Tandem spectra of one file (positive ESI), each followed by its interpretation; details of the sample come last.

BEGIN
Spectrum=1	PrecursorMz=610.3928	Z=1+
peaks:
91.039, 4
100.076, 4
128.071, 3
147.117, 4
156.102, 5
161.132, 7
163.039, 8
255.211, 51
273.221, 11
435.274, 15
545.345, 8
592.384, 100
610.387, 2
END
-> Ion C33H56NO9+, likely [M+H]+ of C33H55NO9; structure open. Class: Steroids and steroid derivatives. Confidence 0.96. Elutes at 206 s.
Annotated peaks: m/z 91.039 C3H7O3+; m/z 147.117 C11H15+; m/z 156.102 C8H14NO2+; m/z 161.132 C12H17+; m/z 163.039 C9H7O3+; m/z 255.211 C19H27+; m/z 273.221 C19H29O+; m/z 435.274 C25H39O6+ (C8H17NO3 lost); m/z 545.345 C32H49O7+ (CH7NO2 lost); m/z 592.384 C33H54NO8+ (H2O lost)
Candidates for C33H55NO9 [M+H]+, with the chance of each: CC1C2C(CC3C4CCC5CC(OC6OC(CO)C(O)C(O)C6O)CCC5(C)C4CCC32C)OC12NCC(CO)CC2O (in silico) (0.14); something else (0.86)

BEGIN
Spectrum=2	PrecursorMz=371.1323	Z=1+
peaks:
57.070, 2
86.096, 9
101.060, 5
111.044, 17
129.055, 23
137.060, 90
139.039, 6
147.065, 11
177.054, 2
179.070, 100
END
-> Ion C17H23O9+, likely [M+H]+ of C17H22O9; structure open. Class: Organooxygen compounds. Confidence 0.94. Elutes at 194 s.
Annotated peaks: m/z 101.060 C5H9O2+; m/z 111.044 C6H7O2+; m/z 129.055 C6H9O3+; m/z 137.060 C8H9O2+; m/z 139.039 C7H7O3+; m/z 147.065 C6H11O4+; m/z 179.070 C10H11O3+ (C7H12O6 lost)

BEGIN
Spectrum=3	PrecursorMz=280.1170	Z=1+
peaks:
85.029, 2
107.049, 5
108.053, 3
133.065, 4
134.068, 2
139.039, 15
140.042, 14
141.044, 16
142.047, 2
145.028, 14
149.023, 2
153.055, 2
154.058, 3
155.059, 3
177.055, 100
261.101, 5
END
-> The ion is C14H18NO5+. Confidence 0.96. Elutes at 207 s.
Annotated peaks: m/z 107.049 C7H7O+ (C7H11NO4 lost); m/z 139.039 C7H7O3+ (C7H11NO2 lost); m/z 145.028 C9H5O2+ (C5H13NO3 lost); m/z 177.055 C10H9O3+ (C4H9NO2 lost)

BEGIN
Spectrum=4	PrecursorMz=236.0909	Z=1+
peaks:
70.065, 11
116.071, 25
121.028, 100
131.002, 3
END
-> Ion C12H14NO4+, likely [M+H]+ of C12H13NO4; structure open. Confidence 0.98. Elutes at 193 s.
Annotated peaks: m/z 70.065 C4H8N+ (C8H6O4 lost); m/z 116.071 C5H10NO2+ (C7H4O2 lost); m/z 121.028 C7H5O2+ (C5H9NO2 lost)

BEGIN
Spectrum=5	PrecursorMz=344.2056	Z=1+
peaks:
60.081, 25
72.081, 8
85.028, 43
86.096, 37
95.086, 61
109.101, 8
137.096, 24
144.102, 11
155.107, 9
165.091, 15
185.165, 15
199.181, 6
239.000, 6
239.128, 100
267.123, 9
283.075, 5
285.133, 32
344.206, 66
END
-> [M+H]+ of CAR 10:2;O2, C17H29NO6 (rule-based lipid annotation). The places of the oxygens and of any double bond are not determined. Elutes at 206 s.
Annotated peaks: m/z 60.081 C3H10N+; m/z 72.081 C4H10N+; m/z 85.028 C4H5O2+; m/z 86.096 C5H12N+; m/z 95.086 C7H11+; m/z 109.101 C8H13+; m/z 137.096 C9H13O+; m/z 144.102 C7H14NO2+; m/z 155.107 C9H15O2+ (C8H15NO4 lost); m/z 165.091 C10H13O2+ (C7H17NO4 lost); m/z 239.128 C13H19O4+ (C4H11NO2 lost); m/z 267.123 C14H19O5+ (C3H11NO lost); m/z 285.133 C14H21O6+ (C3H9N lost); m/z 344.206 precursor

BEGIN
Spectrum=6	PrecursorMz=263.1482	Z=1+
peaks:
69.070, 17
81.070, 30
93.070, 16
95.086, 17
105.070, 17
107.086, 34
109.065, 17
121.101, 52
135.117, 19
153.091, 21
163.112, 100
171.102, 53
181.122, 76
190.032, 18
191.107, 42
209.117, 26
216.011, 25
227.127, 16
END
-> Ion C12H23O6+, likely [M+H]+ of C12H22O6; structure open. Confidence 0.95. Elutes at 197 s.
Annotated peaks: m/z 69.070 C5H9+ (C7H14O6 lost); m/z 81.070 C6H9+ (C6H14O6 lost); m/z 93.070 C7H9+ (C5H14O6 lost); m/z 95.086 C7H11+ (C5H12O6 lost); m/z 105.070 C8H9+ (C4H14O6 lost); m/z 107.086 C8H11+ (C4H12O6 lost); m/z 109.065 C7H9O+ (C5H14O5 lost); m/z 121.101 C9H13+ (C3H10O6 lost); m/z 135.117 C10H15+ (C2H8O6 lost); m/z 153.091 C9H13O2+ (C3H10O4 lost); m/z 163.112 C11H15O+ (CH8O5 lost); m/z 171.102 C9H15O3+ (C3H8O3 lost); m/z 181.122 C11H17O2+ (CH6O4 lost); m/z 191.107 C12H15O2+ (H8O4 lost); m/z 209.117 C12H17O3+ (3 H2O lost); m/z 227.127 C12H19O4+ (2 H2O lost)

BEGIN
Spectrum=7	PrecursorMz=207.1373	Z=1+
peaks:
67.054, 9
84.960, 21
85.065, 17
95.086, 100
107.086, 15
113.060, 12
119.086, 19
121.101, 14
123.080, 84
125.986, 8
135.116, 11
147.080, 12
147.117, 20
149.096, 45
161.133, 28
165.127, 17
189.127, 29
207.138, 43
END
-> The ion is C13H19O2+. Confidence 1.00. Elutes at 213 s.
Annotated peaks: m/z 67.054 C5H7+ (C8H12O2 lost); m/z 85.065 C5H9O+ (C8H10O lost); m/z 95.086 C7H11+ (C6H8O2 lost); m/z 107.086 C8H11+ (C5H8O2 lost); m/z 113.060 C6H9O2+ (C7H10 lost); m/z 119.086 C9H11+ (C4H8O2 lost); m/z 121.101 C9H13+ (C4H6O2 lost); m/z 123.080 C8H11O+ (C5H8O lost); m/z 135.116 C10H15+ (C3H4O2 lost); m/z 147.080 C10H11O+ (C3H8O lost); m/z 147.117 C11H15+ (C2H4O2 lost); m/z 149.096 C10H13O+ (C3H6O lost); m/z 161.133 C12H17+ (CH2O2 lost); m/z 165.127 C11H17O+ (C2H2O lost); m/z 189.127 C13H17O+ (H2O lost); m/z 207.138 precursor

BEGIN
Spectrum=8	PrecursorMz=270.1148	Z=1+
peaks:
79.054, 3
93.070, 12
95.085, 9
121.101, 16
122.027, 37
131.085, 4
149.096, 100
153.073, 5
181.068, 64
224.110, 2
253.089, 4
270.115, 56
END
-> The ion is C13H20NO3S+. Class: Carboxylic acids and derivatives. Confidence 0.98. Elutes at 215 s.
Annotated peaks: m/z 93.070 C7H9+ (C6H11NO3S lost); m/z 95.085 C7H11+ (C6H9NO3S lost); m/z 121.101 C9H13+ (C4H7NO3S lost); m/z 122.027 C3H8NO2S+ (C10H12O lost); m/z 131.085 C10H11+ (C3H9NO3S lost); m/z 149.096 C10H13O+ (C3H7NO2S lost); m/z 153.073 C9H13S+ (C4H7NO3 lost); m/z 181.068 C10H13OS+ (C3H7NO2 lost); m/z 270.115 precursor

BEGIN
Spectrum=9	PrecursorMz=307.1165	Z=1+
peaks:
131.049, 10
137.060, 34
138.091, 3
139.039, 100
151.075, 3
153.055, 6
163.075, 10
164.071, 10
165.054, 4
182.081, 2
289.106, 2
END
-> Ion C16H19O6+, likely [M+H]+ of C16H18O6; structure open. Class: Linear 1,3-diarylpropanoids. Confidence 0.99. Elutes at 213 s.
Annotated peaks: m/z 131.049 C9H7O+ (C7H12O5 lost); m/z 137.060 C8H9O2+ (C8H10O4 lost); m/z 139.039 C7H7O3+ (C9H12O3 lost); m/z 153.055 C8H9O3+ (C8H10O3 lost); m/z 163.075 C10H11O2+ (C6H8O4 lost)
Candidates for C16H18O6 [M+H]+, with the chance of each: COc1cc(CC(O)Cc2c(O)cc(O)cc2O)ccc1O (in silico) (0.18); COc1ccc(C(CCO)c2c(O)cc(O)cc2O)cc1O (0.05); something else (0.77)

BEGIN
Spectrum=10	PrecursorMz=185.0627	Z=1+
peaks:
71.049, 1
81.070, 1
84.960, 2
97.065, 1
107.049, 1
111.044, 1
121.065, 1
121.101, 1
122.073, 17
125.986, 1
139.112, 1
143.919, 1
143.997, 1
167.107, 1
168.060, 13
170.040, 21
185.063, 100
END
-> Ion C9H13O2S+, likely [M+H]+ of C9H12O2S; structure open. Confidence 0.94. Elutes at 196 s.
Annotated peaks: m/z 111.044 C6H7O2+ (C3H6S lost); m/z 121.101 C9H13+ (O2S lost); m/z 122.073 C8H10O+•; m/z 168.060 C9H12OS+•; m/z 170.040 C8H10O2S+•; m/z 185.063 precursor

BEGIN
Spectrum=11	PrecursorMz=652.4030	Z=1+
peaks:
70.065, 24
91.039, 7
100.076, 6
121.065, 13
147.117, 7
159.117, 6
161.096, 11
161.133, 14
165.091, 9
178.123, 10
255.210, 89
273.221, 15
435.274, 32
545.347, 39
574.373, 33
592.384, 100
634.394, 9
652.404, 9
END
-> Ion formula probably C35H58NO10+. Confidence 0.87. Elutes at 215 s.
Annotated peaks: m/z 70.065 C4H8N+; m/z 91.039 C3H7O3+; m/z 100.076 C5H10NO+; m/z 121.065 C8H9O+; m/z 147.117 C11H15+; m/z 159.117 C12H15+; m/z 161.096 C11H13O+; m/z 161.133 C12H17+; m/z 165.091 C10H13O2+; m/z 178.123 C11H16NO+; m/z 255.210 C19H27+; m/z 273.221 C19H29O+; m/z 435.274 C25H39O6+; m/z 545.347 C32H49O7+ (C3H9NO3 lost); m/z 574.373 C33H52NO7+ (C2H6O3 lost); m/z 592.384 C33H54NO8+ (C2H4O2 lost); m/z 634.394 C35H56NO9+ (H2O lost); m/z 652.404 precursor

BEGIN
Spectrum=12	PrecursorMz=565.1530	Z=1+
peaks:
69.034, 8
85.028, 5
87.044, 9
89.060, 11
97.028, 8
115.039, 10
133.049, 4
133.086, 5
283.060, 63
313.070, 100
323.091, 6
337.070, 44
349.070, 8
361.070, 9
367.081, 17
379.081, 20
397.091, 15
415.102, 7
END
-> Ion formula probably C26H29O14+. Another ion of the same compound would help confirm this. Confidence 0.61. Elutes at 203 s.
Annotated peaks: m/z 69.034 C4H5O+; m/z 85.028 C4H5O2+; m/z 87.044 C4H7O2+; m/z 89.060 C4H9O2+; m/z 97.028 C5H5O2+; m/z 115.039 C5H7O3+; m/z 133.049 C5H9O4+; m/z 133.086 C6H13O3+; m/z 283.060 C16H11O5+; m/z 313.070 C17H13O6+; m/z 323.091 C19H15O5+; m/z 337.070 C19H13O6+; m/z 367.081 C20H15O7+ (C6H14O7 lost); m/z 397.091 C21H17O8+ (C5H12O6 lost); m/z 415.102 C21H19O9+ (C5H10O5 lost)

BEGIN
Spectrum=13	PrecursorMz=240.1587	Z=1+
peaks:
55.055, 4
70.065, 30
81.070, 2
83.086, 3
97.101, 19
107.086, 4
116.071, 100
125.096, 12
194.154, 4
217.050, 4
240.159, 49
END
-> Level 3: related to the [M+H-H2O]+ ion of 3-hydroxylauroyl proline, CCCCCCCCCC(O)CC(=O)N1CCCC1C(=O)O, with -C4H8 (-56.0626 Da). Ion formula C13H22NO3+. The formula is firmer than the structure. Elutes at 210 s.
Annotated peaks: m/z 55.055 C4H7+ (C9H15NO3 lost); m/z 70.065 C4H8N+ (C9H14O3 lost); m/z 81.070 C6H9+ (C7H13NO3 lost); m/z 83.086 C6H11+ (C7H11NO3 lost); m/z 97.101 C7H13+ (C6H9NO3 lost); m/z 107.086 C8H11+ (C5H11NO3 lost); m/z 116.071 C5H10NO2+ (C8H12O lost); m/z 125.096 C8H13O+ (C5H9NO2 lost); m/z 194.154 C12H20NO+ (CH2O2 lost); m/z 240.159 precursor

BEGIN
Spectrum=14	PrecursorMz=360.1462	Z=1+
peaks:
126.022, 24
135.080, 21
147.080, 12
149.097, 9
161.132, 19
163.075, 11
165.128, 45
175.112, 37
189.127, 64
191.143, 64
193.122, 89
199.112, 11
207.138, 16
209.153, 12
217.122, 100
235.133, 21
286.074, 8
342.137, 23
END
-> The ion is C16H26NO6S+. Confidence 0.98. Elutes at 205 s.
Annotated peaks: m/z 126.022 C2H8NO3S+; m/z 135.080 C9H11O+; m/z 147.080 C10H11O+; m/z 149.097 C10H13O+; m/z 161.132 C12H17+ (C4H9NO6S lost); m/z 163.075 C10H11O2+ (C6H15NO4S lost); m/z 165.128 C11H17O+ (C5H9NO5S lost); m/z 175.112 C12H15O+ (C4H11NO5S lost); m/z 189.127 C13H17O+ (C3H9NO5S lost); m/z 191.143 C13H19O+ (C3H7NO5S lost); m/z 193.122 C12H17O2+ (C4H9NO4S lost); m/z 199.112 C14H15O+ (C2H11NO5S lost); m/z 207.138 C13H19O2+ (C3H7NO4S lost); m/z 209.153 C13H21O2+ (C3H5NO4S lost); m/z 217.122 C14H17O2+ (C2H9NO4S lost); m/z 235.133 C14H19O3+ (C2H7NO3S lost); m/z 286.074 C12H16NO5S+ (C4H10O lost); m/z 342.137 C16H24NO5S+ (H2O lost)

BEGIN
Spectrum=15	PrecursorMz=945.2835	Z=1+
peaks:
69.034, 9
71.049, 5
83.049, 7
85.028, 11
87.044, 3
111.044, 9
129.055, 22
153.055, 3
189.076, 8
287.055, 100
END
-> The ion is C41H53O25+. Class: Flavonoids. Confidence 1.00. Elutes at 208 s.
Annotated peaks: m/z 69.034 C4H5O+; m/z 71.049 C4H7O+; m/z 83.049 C5H7O+; m/z 85.028 C4H5O2+; m/z 111.044 C6H7O2+; m/z 129.055 C6H9O3+; m/z 189.076 C8H13O5+; m/z 287.055 C15H11O6+

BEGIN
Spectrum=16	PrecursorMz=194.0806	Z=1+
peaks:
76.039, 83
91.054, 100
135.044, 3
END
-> Phenylacetylglycine, O=C(O)CNC(=O)Cc1ccccc1; C10H11NO3, [M+H]+. No standard was run. Class: Carboxylic acids and derivatives. Confidence 0.93. Elutes at 200 s.
Annotated peaks: m/z 76.039 C2H6NO2+ (C8H6O lost); m/z 91.054 C7H7+ benzyl/tropylium
Candidates for C10H11NO3 [M+H]+, with the chance of each: Phenylacetylglycine, O=C(O)CNC(=O)Cc1ccccc1 (0.93); something else (0.07)

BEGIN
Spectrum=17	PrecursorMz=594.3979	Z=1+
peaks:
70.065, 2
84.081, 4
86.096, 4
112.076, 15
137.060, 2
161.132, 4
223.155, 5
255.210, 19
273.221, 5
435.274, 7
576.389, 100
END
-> Ion C33H56NO8+, likely [M+H]+ of C33H55NO8; structure open. Class: Steroids and steroid derivatives. Confidence 0.92. Elutes at 205 s.
Annotated peaks: m/z 84.081 C5H10N+; m/z 86.096 C5H12N+; m/z 112.076 C6H10NO+; m/z 255.210 C19H27+; m/z 273.221 C19H29O+; m/z 435.274 C25H39O6+ (C8H17NO2 lost); m/z 576.389 C33H54NO7+ (H2O lost)
Candidates for C33H55NO8 [M+H]+, with the chance of each: CC1CNC2(OC3CC4C5CCC6CC(OC7OC(CO)C(O)C(O)C7O)CCC6(C)C5CCC4(C)C3C2C)C(O)C1 (in silico) (0.12); something else (0.88)

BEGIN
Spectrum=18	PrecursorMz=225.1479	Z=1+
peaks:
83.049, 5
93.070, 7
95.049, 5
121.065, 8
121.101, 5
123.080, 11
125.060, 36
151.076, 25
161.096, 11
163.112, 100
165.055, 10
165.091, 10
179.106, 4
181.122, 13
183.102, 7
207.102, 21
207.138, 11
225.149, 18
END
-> The ion is C13H21O3+. Confidence 1.00. Elutes at 195 s.
Annotated peaks: m/z 83.049 C5H7O+ (C8H14O2 lost); m/z 93.070 C7H9+ (C6H12O3 lost); m/z 95.049 C6H7O+ (C7H14O2 lost); m/z 121.065 C8H9O+ (C5H12O2 lost); m/z 121.101 C9H13+ (C4H8O3 lost); m/z 123.080 C8H11O+ (C5H10O2 lost); m/z 125.060 C7H9O2+ (C6H12O lost); m/z 151.076 C9H11O2+ (C4H10O lost); m/z 161.096 C11H13O+ (C2H8O2 lost); m/z 163.112 C11H15O+ (C2H6O2 lost); m/z 165.091 C10H13O2+ (C3H8O lost); m/z 179.106 C11H15O2+ (C2H6O lost); m/z 181.122 C11H17O2+ (C2H4O lost); m/z 183.102 C10H15O3+ (C3H6 lost); m/z 207.138 C13H19O2+ (H2O lost); m/z 225.149 precursor

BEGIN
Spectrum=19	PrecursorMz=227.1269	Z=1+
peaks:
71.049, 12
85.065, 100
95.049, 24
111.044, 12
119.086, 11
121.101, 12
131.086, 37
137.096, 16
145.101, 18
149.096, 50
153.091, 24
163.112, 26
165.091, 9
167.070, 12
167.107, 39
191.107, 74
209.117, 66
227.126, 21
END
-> Level 3: C12H18O4 | [M+H]+ | 12-hydroxyjasmonic acid or isomer | O=C(O)CC1CCC(=O)C1CC=CCCO. Compound class: Lipids and lipid-like molecules > Fatty Acyls. Elutes at 202 s.
Annotated peaks: m/z 71.049 C4H7O+ (C8H12O3 lost); m/z 85.065 C5H9O+ (C7H10O3 lost); m/z 111.044 C6H7O2+ (C6H12O2 lost); m/z 119.086 C9H11+ (C3H8O4 lost); m/z 131.086 C10H11+ (C2H8O4 lost); m/z 137.096 C9H13O+ (C3H6O3 lost); m/z 145.101 C11H13+ (CH6O4 lost); m/z 149.096 C10H13O+ (C2H6O3 lost); m/z 163.112 C11H15O+ (CH2O2 + H2O lost); m/z 165.091 C10H13O2+ (C2H6O2 lost); m/z 167.107 C10H15O2+ (C2H4O2 lost); m/z 191.107 C12H15O2+ (2 H2O lost); m/z 209.117 C12H17O3+ (H2O lost); m/z 227.126 precursor

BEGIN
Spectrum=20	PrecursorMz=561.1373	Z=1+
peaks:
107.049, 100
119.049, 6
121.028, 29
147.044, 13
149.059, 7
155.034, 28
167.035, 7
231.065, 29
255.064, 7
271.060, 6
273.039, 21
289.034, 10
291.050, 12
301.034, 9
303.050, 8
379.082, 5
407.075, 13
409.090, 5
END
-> Ion C30H25O11+, likely [M+H]+ of C30H24O11; structure open. Confidence 0.93. Elutes at 211 s.
Annotated peaks: m/z 107.049 C7H7O+; m/z 119.049 C8H7O+; m/z 121.028 C7H5O2+; m/z 147.044 C9H7O2+; m/z 149.059 C9H9O2+; m/z 155.034 C7H7O4+; m/z 167.035 C8H7O4+; m/z 231.065 C13H11O4+; m/z 255.064 C15H11O4+; m/z 271.060 C15H11O5+; m/z 273.039 C14H9O6+; m/z 289.034 C14H9O7+; m/z 291.050 C14H11O7+; m/z 301.034 C15H9O7+; m/z 303.050 C15H11O7+; m/z 379.082 C21H15O7+ (C9H10O4 lost); m/z 407.075 C22H15O8+ (C8H10O3 lost)

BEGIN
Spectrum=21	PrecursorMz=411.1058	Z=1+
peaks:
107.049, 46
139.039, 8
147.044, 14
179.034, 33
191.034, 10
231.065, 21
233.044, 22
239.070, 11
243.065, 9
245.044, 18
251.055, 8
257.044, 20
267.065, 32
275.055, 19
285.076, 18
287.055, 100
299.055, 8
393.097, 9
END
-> The ion is C22H19O8+. Confidence 0.98. Elutes at 199 s.
Annotated peaks: m/z 107.049 C7H7O+; m/z 139.039 C7H7O3+; m/z 147.044 C9H7O2+; m/z 179.034 C9H7O4+; m/z 191.034 C10H7O4+; m/z 231.065 C13H11O4+ (C9H8O4 lost); m/z 233.044 C12H9O5+ (C10H10O3 lost); m/z 239.070 C15H11O3+ (C7H8O5 lost); m/z 243.065 C14H11O4+ (C8H8O4 lost); m/z 245.044 C13H9O5+ (C9H10O3 lost); m/z 251.055 C12H11O6+ (C10H8O2 lost); m/z 257.044 C14H9O5+ (C8H10O3 lost); m/z 267.065 C16H11O4+ (C6H8O4 lost); m/z 275.055 C14H11O6+ (C8H8O2 lost); m/z 285.076 C16H13O5+ (C6H6O3 lost); m/z 287.055 C15H11O6+ (C7H8O2 lost); m/z 299.055 C16H11O6+ (C6H8O2 lost); m/z 393.097 C22H17O7+ (H2O lost)

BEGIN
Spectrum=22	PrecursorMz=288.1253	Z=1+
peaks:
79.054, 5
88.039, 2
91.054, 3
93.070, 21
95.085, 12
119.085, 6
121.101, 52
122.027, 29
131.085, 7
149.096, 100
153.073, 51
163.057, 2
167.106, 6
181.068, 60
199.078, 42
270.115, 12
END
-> The ion is C13H22NO4S+. Confidence 0.99. Elutes at 215 s.
Annotated peaks: m/z 79.054 C6H7+; m/z 93.070 C7H9+ (C6H13NO4S lost); m/z 95.085 C7H11+ (C6H11NO4S lost); m/z 119.085 C9H11+ (C4H11NO4S lost); m/z 121.101 C9H13+ (C4H9NO4S lost); m/z 122.027 C3H8NO2S+ (C10H14O2 lost); m/z 131.085 C10H11+ (C3H11NO4S lost); m/z 149.096 C10H13O+ (C3H9NO3S lost); m/z 153.073 C9H13S+ (C4H9NO4 lost); m/z 167.106 C10H15O2+ (C3H7NO2S lost); m/z 181.068 C10H13OS+ (C3H9NO3 lost); m/z 199.078 C10H15O2S+ (C3H7NO2 lost); m/z 270.115 C13H20NO3S+ (H2O lost)

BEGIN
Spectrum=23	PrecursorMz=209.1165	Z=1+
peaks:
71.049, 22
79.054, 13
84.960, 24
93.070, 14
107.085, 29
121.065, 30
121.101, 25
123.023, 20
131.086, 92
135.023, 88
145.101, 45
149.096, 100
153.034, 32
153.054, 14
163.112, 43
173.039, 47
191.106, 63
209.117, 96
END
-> The ion is C12H17O3+. Confidence 1.00. Co-elutes with scan 19, which gives this ion as a fragment: possibly formed in the source. Elutes at 202 s.
Annotated peaks: m/z 71.049 C4H7O+ (C8H10O2 lost); m/z 79.054 C6H7+ (C6H10O3 lost); m/z 93.070 C7H9+ (C5H8O3 lost); m/z 107.085 C8H11+ (C4H6O3 lost); m/z 121.065 C8H9O+ (C4H8O2 lost); m/z 121.101 C9H13+ (C3H4O3 lost); m/z 131.086 C10H11+ (C2H6O3 lost); m/z 145.101 C11H13+ (CH2O2 + H2O lost); m/z 149.096 C10H13O+ (C2H4O2 lost); m/z 153.054 C8H9O3+ (C4H8 lost); m/z 163.112 C11H15O+ (CH2O2 lost); m/z 191.106 C12H15O2+ (H2O lost); m/z 209.117 precursor

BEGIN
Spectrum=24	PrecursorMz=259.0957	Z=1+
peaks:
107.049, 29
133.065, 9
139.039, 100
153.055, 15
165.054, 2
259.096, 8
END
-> Ion C15H15O4+, likely [M+H]+ of C15H14O4; structure open. Confidence 0.90. Elutes at 206 s.
Annotated peaks: m/z 107.049 C7H7O+ (C8H8O3 lost); m/z 133.065 C9H9O+ (C6H6O3 lost); m/z 139.039 C7H7O3+ (C8H8O lost); m/z 153.055 C8H9O3+ (C7H6O lost); m/z 259.096 precursor
Candidates for C15H14O4 [M+H]+, with the chance of each: Apigeniflavan, Oc1ccc(C2CCc3c(O)cc(O)cc3O2)cc1 (0.13); 5'-Hydroxyequol, Oc1ccc(C2COc3cc(O)cc(O)c3C2)cc1 (0.11); something else (0.76)

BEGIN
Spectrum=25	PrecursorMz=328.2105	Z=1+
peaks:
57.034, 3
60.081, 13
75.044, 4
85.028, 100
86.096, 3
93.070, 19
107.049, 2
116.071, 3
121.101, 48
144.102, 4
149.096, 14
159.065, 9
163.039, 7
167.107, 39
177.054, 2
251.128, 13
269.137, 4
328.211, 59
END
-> Fragments are those of a acylcarnitine. Mass fits CAR 10:2;O, C17H29NO5, as [M+H]+. Elutes at 201 s.
Annotated peaks: m/z 60.081 C3H10N+; m/z 75.044 C3H7O2+; m/z 85.028 C4H5O2+; m/z 93.070 C7H9+; m/z 121.101 C9H13+; m/z 149.096 C10H13O+ (C7H17NO4 lost); m/z 159.065 C7H11O4+ (C10H19NO lost); m/z 163.039 C9H7O3+ (C8H23NO2 lost); m/z 167.107 C10H15O2+ (C7H15NO3 lost); m/z 251.128 C14H19O4+ (C3H11NO lost); m/z 328.211 precursor

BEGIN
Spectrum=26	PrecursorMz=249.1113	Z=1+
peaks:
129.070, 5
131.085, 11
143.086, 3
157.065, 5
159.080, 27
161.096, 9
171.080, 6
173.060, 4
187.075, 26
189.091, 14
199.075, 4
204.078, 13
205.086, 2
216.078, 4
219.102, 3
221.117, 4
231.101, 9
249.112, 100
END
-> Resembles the [M+H-H2O]+ spectrum of 1-[3-hydroxy-2-(2-hydroxypropan-2-yl)-2,3-dihydro-1-benzofuran-5-yl]ethanone (CC(=O)c1ccc2c(c1)C(O)C(C(C)(C)O)O2, m/z 219.1016); the precursor differs by +CH2O. That gives C14H17O4+. The formula is firmer than the structure. Elutes at 214 s.
Annotated peaks: m/z 129.070 C10H9+ (C4H8O4 lost); m/z 131.085 C10H11+ (C4H6O4 lost); m/z 157.065 C11H9O+ (C3H8O3 lost); m/z 159.080 C11H11O+ (C3H6O3 lost); m/z 161.096 C11H13O+ (C3H4O3 lost); m/z 171.080 C12H11O+ (C2H6O3 lost); m/z 187.075 C12H11O2+ (C2H6O2 lost); m/z 189.091 C12H13O2+ (C2H4O2 lost); m/z 199.075 C13H11O2+ (CH6O2 lost); m/z 204.078 C12H12O3+•; m/z 205.086 C12H13O3+ (C2H4O lost); m/z 216.078 C13H12O3+•; m/z 219.102 C13H15O3+ (CH2O lost); m/z 231.101 C14H15O3+ (H2O lost); m/z 249.112 precursor

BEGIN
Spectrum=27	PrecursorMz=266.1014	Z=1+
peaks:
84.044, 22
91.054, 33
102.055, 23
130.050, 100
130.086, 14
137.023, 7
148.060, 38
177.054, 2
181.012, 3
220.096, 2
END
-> [M+H]+, C13H15NO5, O=C(O)CCC(NC(=O)Cc1ccccc1)C(=O)O, N-Phenylacetylglutamic acid [level 2] A positional isomer or stereoisomer could give the same spectrum. (Carboxylic acids and derivatives). Elutes at 205 s.
Annotated peaks: m/z 84.044 C4H6NO+ (C9H10O4 lost); m/z 91.054 C7H7+ benzyl/tropylium; m/z 102.055 C4H8NO2+ (C9H8O3 lost); m/z 130.050 C5H8NO3+ (C8H8O2 lost); m/z 148.060 C5H10NO4+ from *NC(CCC(=O)O)C(=O)O; m/z 220.096 C12H14NO3+ (CH2O2 lost)

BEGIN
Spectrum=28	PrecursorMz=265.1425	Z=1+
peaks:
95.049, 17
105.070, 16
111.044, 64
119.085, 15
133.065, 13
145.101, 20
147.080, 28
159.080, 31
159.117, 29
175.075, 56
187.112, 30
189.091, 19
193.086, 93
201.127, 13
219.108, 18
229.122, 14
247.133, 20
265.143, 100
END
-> The ion is C15H21O4+. Confidence 1.00. Elutes at 214 s.
Annotated peaks: m/z 95.049 C6H7O+ (C9H14O3 lost); m/z 105.070 C8H9+ (C7H12O4 lost); m/z 111.044 C6H7O2+ (C9H14O2 lost); m/z 119.085 C9H11+ (C6H10O4 lost); m/z 133.065 C9H9O+ (C6H12O3 lost); m/z 145.101 C11H13+ (C4H8O4 lost); m/z 147.080 C10H11O+ (C5H10O3 lost); m/z 159.080 C11H11O+ (C4H10O3 lost); m/z 159.117 C12H15+ (C3H6O4 lost); m/z 175.075 C11H11O2+ (C4H10O2 lost); m/z 187.112 C13H15O+ (C2H6O3 lost); m/z 189.091 C12H13O2+ (C3H8O2 lost); m/z 193.086 C11H13O3+ (C4H8O lost); m/z 201.127 C14H17O+ (CH2O2 + H2O lost); m/z 229.122 C15H17O2+ (2 H2O lost); m/z 247.133 C15H19O3+ (H2O lost); m/z 265.143 precursor

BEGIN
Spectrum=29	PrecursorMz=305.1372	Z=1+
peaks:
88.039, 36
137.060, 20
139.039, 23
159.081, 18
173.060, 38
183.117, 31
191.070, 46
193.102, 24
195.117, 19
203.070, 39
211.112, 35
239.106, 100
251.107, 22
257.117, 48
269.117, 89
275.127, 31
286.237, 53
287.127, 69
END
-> The ion is C17H21O5+. Confidence 0.99. Elutes at 200 s.
Annotated peaks: m/z 137.060 C8H9O2+ (C9H12O3 lost); m/z 139.039 C7H7O3+ (C10H14O2 lost); m/z 159.081 C11H11O+ (C6H10O4 lost); m/z 173.060 C11H9O2+ (C6H12O3 lost); m/z 183.117 C14H15+ (C3H6O5 lost); m/z 191.070 C11H11O3+ (C6H10O2 lost); m/z 193.102 C15H13+ (C2H8O5 lost); m/z 195.117 C15H15+ (C2H6O5 lost); m/z 203.070 C12H11O3+ (C5H10O2 lost); m/z 211.112 C15H15O+ (C2H6O4 lost); m/z 239.106 C16H15O2+ (CH6O3 lost); m/z 251.107 C17H15O2+ (3 H2O lost); m/z 257.117 C16H17O3+ (CH4O2 lost); m/z 269.117 C17H17O3+ (2 H2O lost); m/z 275.127 C16H19O4+ (CH2O lost); m/z 287.127 C17H19O4+ (H2O lost)

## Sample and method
Organism or sample type: Ursus arctos
Instrument: Q Exactive
Preparation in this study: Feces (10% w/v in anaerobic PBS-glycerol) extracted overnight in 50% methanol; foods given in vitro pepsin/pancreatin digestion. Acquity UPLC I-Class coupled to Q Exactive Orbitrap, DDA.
Method: LC-MS/MS, Q Exactive, DDA
Extract: 50% methanol
Material: feces
Data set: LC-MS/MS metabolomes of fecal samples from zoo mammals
Tags: Feces
